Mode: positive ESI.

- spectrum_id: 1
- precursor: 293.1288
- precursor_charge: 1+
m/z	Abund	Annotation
79.0543	2	C6H7+
103.0541	13	C8H7+
107.0491	8	C7H7O+
131.0490	13	C9H7O+
145.0759	46	C9H9N2+
156.0677	2
220.1119	4	C16H14N+ (loss of C2H3NO2)
247.1229	12	C17H15N2+ (loss of CH2O2)
293.1283	100	C18H17N2O2+ precursor
Call: C18H17N2O2+; most likely C18H16N2O2 as [M+H]+. No structure assigned. Estimated probability 0.96. Elutes at 178 s.
Ranked candidates for C18H16N2O2 [M+H]+: O=C(O)C(Cc1ccccc1)n1cnc(-c2ccccc2)c1 (in silico) (18%) | 2-(1H-indol-3-ylmethylideneamino)-3-phenylpropanoic acid, O=C(O)C(Cc1ccccc1)N=Cc1c[nH]c2ccccc12 (10%) | something else (72%)

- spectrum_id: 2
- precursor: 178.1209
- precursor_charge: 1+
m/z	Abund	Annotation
88.0216	3
91.0540	12	C7H7+ (loss of C4H9NO)
119.0490	46	C8H7O+ (loss of C3H9N)
132.0808	5	C9H10N+ (loss of C2H6O)
178.1223	100	C11H16NO+ precursor
Call: Composition C11H16NO+; not identified further. Estimated probability 0.92. Elutes at 180 s.

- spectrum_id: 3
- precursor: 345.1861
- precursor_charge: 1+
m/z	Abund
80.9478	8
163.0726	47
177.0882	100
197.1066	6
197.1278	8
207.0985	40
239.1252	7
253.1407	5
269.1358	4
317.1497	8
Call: Not annotated. Elutes at 185 s.

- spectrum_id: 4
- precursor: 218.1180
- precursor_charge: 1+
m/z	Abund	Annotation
80.0496	1	C5H6N+
105.0332	3	C7H5O+
112.0754	2	C6H10NO+
122.0602	2	C7H8NO+ (loss of C6H8O)
128.9502	1
129.0695	2	C10H9+ (loss of C3H7NO2)
140.0704	26	C7H10NO2+ (loss of C6H6)
155.0854	2	C12H11+ (loss of CH5NO2)
172.1117	3	C12H14N+ (loss of CH2O2)
173.0962	1	C12H13O+ (loss of CH3NO)
176.9719	2
190.1219	1	C12H16NO+ (loss of CO)
200.1067	15	C13H14NO+ (loss of H2O)
201.0907	3	C13H13O2+ (loss of NH3)
218.1175	100	C13H16NO2+ precursor
Call: C13H16NO2+; most likely C13H15NO2 as [M+H]+. No structure assigned. Estimated probability 0.97. Elutes at 188 s.
Ranked candidates for C13H15NO2 [M+H]+: 3-benzoylazepan-2-one, O=C1NCCCCC1C(=O)c1ccccc1 (35%) | 3-phenacylpiperidin-2-one, O=C(CC1CCCNC1=O)c1ccccc1 (in silico) (4%) | something else (61%)

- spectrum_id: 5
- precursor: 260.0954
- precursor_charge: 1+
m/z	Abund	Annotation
105.0333	21	C7H5O+
211.0420	51	C10H11O3S+ (loss of CH7NO)
213.0575	26	C10H13O3S+ (loss of CH5NO)
243.0683	100	C11H15O4S+ (loss of NH3)
Call: Tentative composition C11H18NO4S+. Estimated probability 0.70. Elutes at 197 s.

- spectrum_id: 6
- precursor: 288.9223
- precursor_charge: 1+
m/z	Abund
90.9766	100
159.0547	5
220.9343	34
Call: Not annotated. Elutes at 203 s.

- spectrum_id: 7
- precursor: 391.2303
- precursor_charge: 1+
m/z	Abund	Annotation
149.0232	6
177.0881	100	C7H9N6+
207.0986	64
283.1510	25	C13H21N3O4+•
Call: Hexa(methoxymethyl)melamine, C15H30N6O6, [M+H]+, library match (level 2). SMILES O(C)CN(COC)c1nc(N(COC)COC)nc(N(COC)COC)n1. Elutes at 208 s.

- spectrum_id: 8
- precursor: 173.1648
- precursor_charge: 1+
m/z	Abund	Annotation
100.0756	6	C5H10NO+ (loss of C4H11N)
117.1021	21	C5H13N2O+ (loss of C4H8)
122.0191	5
130.1589	100	C8H20N+ (loss of HNCO)
150.0141	8
156.1382	15	C9H18NO+ (loss of NH3)
173.1647	100	C9H21N2O+ precursor
Call: C9H21N2O+; most likely C9H20N2O as [M+H]+. No structure assigned. Estimated probability 0.99. Elutes at 212 s.
Ranked candidates for C9H20N2O [M+H]+: 1,1-dibutylurea, CCCCN(CCCC)C(N)=O (46%) | something else (54%)

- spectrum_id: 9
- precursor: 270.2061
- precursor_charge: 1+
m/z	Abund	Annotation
83.0855	7	C6H11+
100.1120	12	C6H14N+
106.0651	5	C7H8N+
107.0855	4	C8H11+
124.1119	12	C8H14N+
152.1069	24	C9H14NO+
163.0753	6
170.1174	100	C9H16NO2+
207.0801	10
224.1070	18
252.1952	39	C15H26NO2+ (loss of H2O)
253.1429	6
270.2058	13	C15H28NO3+ precursor
Call: C15H28NO3+; most likely C15H27NO3 as [M+H]+. No structure assigned. Estimated probability 0.95. Elutes at 219 s.

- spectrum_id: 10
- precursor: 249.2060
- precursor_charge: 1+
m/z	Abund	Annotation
84.9601	8
89.0945	6
90.0953	6
110.9586	7
115.1117	100	C7H15O+
117.0910	66	C6H13O2+
125.9862	10
140.1434	10
143.9971	11
173.1534	53	C10H21O2+ (loss of C3H8O2)
190.0960	9
Call: C13H29O4+; most likely C13H28O4 as [M+H]+. No structure assigned. Estimated probability 0.98. Elutes at 230 s.
Ranked candidates for C13H28O4 [M+H]+: Tri(propylene glycol) butyl ether, CCCCOCC(C)OCC(C)OCC(C)O (30%) | 2-[2-(2-butoxypropoxy)propoxy]propan-1-ol, CCCCOC(C)COC(C)COC(C)CO (8%) | 1-[1-(2-butoxypropoxy)propan-2-yloxy]propan-2-ol, CCCCOC(C)COCC(C)OCC(C)O (4%) | something else (58%)

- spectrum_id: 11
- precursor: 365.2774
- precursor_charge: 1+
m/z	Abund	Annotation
126.0524	41	C4H9NNaO2+
140.1429	13	C9H18N+
141.1133	4
141.1467	3
240.2322	29	C15H30NO+
262.2138	40	C15H29NNaO+
282.9054	3
307.2718	53	C17H36N2NaO+ (loss of C2H2O2)
365.2771	100	C19H38N2NaO3+ precursor
Call: Lauramidopropyl betaine, CCCCCCCCCCCC(=O)NCCC[N+](C)(C)CC(=O)[O-] or a close isomer (C19H38N2O3, [M+Na]+). Estimated probability 0.93. Elutes at 238 s.
Ranked candidates for C19H38N2O3 [M+Na]+: Lauramidopropyl betaine, CCCCCCCCCCCC(=O)NCCC[N+](C)(C)CC(=O)[O-] (93%) | something else (7%)

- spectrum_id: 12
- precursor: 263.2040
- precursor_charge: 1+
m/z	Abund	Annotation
79.0214	100	C2H7OS+
93.0368	6	C3H9OS+
263.2039	42	C14H31O2S+ precursor
Call: Composition C14H31O2S+; not identified further. Estimated probability 0.94. Elutes at 238 s.
Ranked candidates for C14H31O2S [M]+: CCCCCCCCCCC(O)C[S+](C)(C)=O (in silico) (15%) | C[S+](C)(=O)CCCCCCCCCCCCO (in silico) (3%) | something else (82%)

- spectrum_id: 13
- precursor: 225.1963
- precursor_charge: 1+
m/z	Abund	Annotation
83.0856	5	C6H11+
100.1120	35	C6H14N+
101.9496	2
143.1178	6	C7H15N2O+ (loss of C6H10)
160.9869	2
225.1960	100	C13H25N2O+ precursor
Call: C13H24N2O, seen as [M+H]+; assigned to Dicyclohexylurea, O=C(NC1CCCCC1)NC1CCCCC1. Class: Organic carbonic acids and derivatives. Estimated probability 0.97. Elutes at 239 s.
Ranked candidates for C13H24N2O [M+H]+: Dicyclohexylurea, O=C(NC1CCCCC1)NC1CCCCC1 (97%) | something else (3%)

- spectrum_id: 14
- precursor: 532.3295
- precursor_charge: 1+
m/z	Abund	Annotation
81.0700	10	C6H9+
95.0854	9	C7H11+
105.0696	8	C8H9+
107.0853	12	C8H11+
109.1011	66	C8H13+
133.1011	8	C10H13+
147.1165	11	C11H15+
159.1166	11	C12H15+
161.1323	11	C12H17+
201.1637	11	C15H21+
213.1642	8	C16H21+
215.1794	11	C16H23+
253.1949	19	C19H25+
255.2107	23	C19H27+
271.2051	16	C19H27O+
273.2207	14	C19H29O+
363.3037	14
381.3152	35
399.3253	32
461.2716	100	C27H41O4S+ (loss of H9NO3)
479.2821	21	C27H43O5S+ (loss of 2 H2O + NH3)
497.2918	16	C27H45O6S+ (loss of H2O + NH3)
Call: C27H50NO7S+; most likely C27H46O7S as [M+NH4]+. No structure assigned. Estimated probability 0.98. Elutes at 245 s.

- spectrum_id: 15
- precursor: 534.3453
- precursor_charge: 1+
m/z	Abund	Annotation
81.0700	13	C6H9+
95.0857	11	C7H11+
107.0854	8	C8H11+
109.1012	13	C8H13+
133.1009	9	C10H13+
135.1167	9	C10H15+
145.1007	8	C11H13+
147.1167	12	C11H15+
149.1325	7	C11H17+
159.1166	15	C12H15+
161.1321	11	C12H17+
213.1634	11	C16H21+
215.1800	10	C16H23+
227.1791	9	C17H23+
241.1950	11	C18H25+
255.2092	9	C19H27+
355.1932	8
365.3199	16
383.3303	39
401.3411	41
463.2870	100	C27H43O4S+ (loss of H9NO3)
481.2975	24	C27H45O5S+ (loss of 2 H2O + NH3)
Call: C27H52NO7S+; most likely C27H48O7S as [M+NH4]+. No structure assigned. Estimated probability 0.98. Elutes at 247 s.
Ranked candidates for C27H48O7S [M+NH4]+: CC(CCCC(C)C1CCC2C3C(O)CC4CC(O)CCC4(C)C3CC(O)C12C)COS(=O)(=O)O (in silico) (13%) | something else (87%)

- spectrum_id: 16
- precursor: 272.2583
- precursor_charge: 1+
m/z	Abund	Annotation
86.0600	5	C4H8NO+
100.0756	13	C5H10NO+
254.2476	100	C16H32NO+ (loss of H2O)
272.2582	30	C16H34NO2+ precursor
Call: C16H34NO2+; most likely C16H33NO2 as [M+H]+. No structure assigned. Estimated probability 0.81. Elutes at 248 s.
Ranked candidates for C16H33NO2 [M+H]+: CCCCCCCCCCCCN1CCOC(O)C1 (in silico) (11%) | something else (89%)

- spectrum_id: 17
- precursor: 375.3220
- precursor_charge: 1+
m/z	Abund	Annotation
88.0757	54	C4H10NO+
175.1441	5	C8H19N2O2+
227.2004	100	C14H27O2+
288.2531	30	C16H34NO3+ (loss of C4H9NO)
314.2687	41	C18H36NO3+ (loss of C2H7NO)
375.3214	81	C20H43N2O4+ precursor
Call: C20H43N2O4+; most likely C20H42N2O4 as [M+H]+. No structure assigned. Estimated probability 0.99. Elutes at 249 s.
Ranked candidates for C20H42N2O4 [M+H]+: CCCCCCCCCCCC(=O)OCCN(CCO)CCNCCO (in silico) (17%) | something else (83%)

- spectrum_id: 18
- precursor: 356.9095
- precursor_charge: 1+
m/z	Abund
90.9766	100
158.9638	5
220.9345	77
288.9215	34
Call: No confident match or formula. Elutes at 252 s.

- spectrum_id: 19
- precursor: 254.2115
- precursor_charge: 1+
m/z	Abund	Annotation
79.0542	5	C6H7+
81.0699	19	C6H9+
83.0856	6	C6H11+
93.0698	10	C7H9+
95.0854	41	C7H11+
97.1012	5	C7H13+
107.0855	19	C8H11+
109.1011	30	C8H13+
111.0803	6	C7H11O+
121.1010	18	C9H13+
123.1168	6	C9H15+
135.1166	12	C10H15+
145.1008	4
191.1792	8	C14H23+ (loss of CH5NO2)
201.1637	5	C15H21+ (loss of 2 H2O + NH3)
209.1899	4	C14H25O+ (loss of CH3NO)
237.1848	100	C15H25O2+ (loss of NH3)
254.2114	12	C15H28NO2+ precursor
Call: Composition C15H28NO2+; not identified further. Estimated probability 1.00. Elutes at 253 s.

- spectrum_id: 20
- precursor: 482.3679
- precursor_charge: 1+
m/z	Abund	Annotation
81.0701	13	C6H9+
87.9770	13
90.9766	6
99.0805	27	C6H11O+
115.0752	28	C6H11O2+
117.0906	11	C6H13O2+
155.1315	5
157.1223	100	C9H17O2+
173.9880	5
184.0733	6
214.9364	5
215.1641	12	C12H23O3+
282.9223	11
382.7679	6
Call: C24H52NO8+; most likely C24H48O8 as [M+NH4]+. No structure assigned. Estimated probability 0.95. Elutes at 268 s.
Ranked candidates for C24H48O8 [M+NH4]+: C=CCOCC(C)OCC(C)OCC(C)OCC(C)OCC(C)OCC(C)OCC(C)O (in silico) (16%) | 1,5,9,13,17,21,25,29-octaoxacyclodotriacontane, C1COCCCOCCCOCCCOCCCOCCCOCCCOCCCOC1 (5%) | CCC(C)(C)C(=O)OCCCOCCCOCCCOCCCOCCCOCCCO (5%) | something else (74%)

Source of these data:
Organism or sample type: Tunicata
Acquired on: Q Exactive
Study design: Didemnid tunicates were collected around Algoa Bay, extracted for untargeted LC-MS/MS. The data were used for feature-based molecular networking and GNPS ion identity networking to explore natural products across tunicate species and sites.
Preparation in this study: Frozen tunicate tissue extracted with dichloromethane-methanol (2:1); reverse phase C18 LC, ESI positive, Q Exactive.
Extract: dichloromethane-methanol (2:1)
Material: tunicate tissue
Strain: Didemnum sp - Orange
Method: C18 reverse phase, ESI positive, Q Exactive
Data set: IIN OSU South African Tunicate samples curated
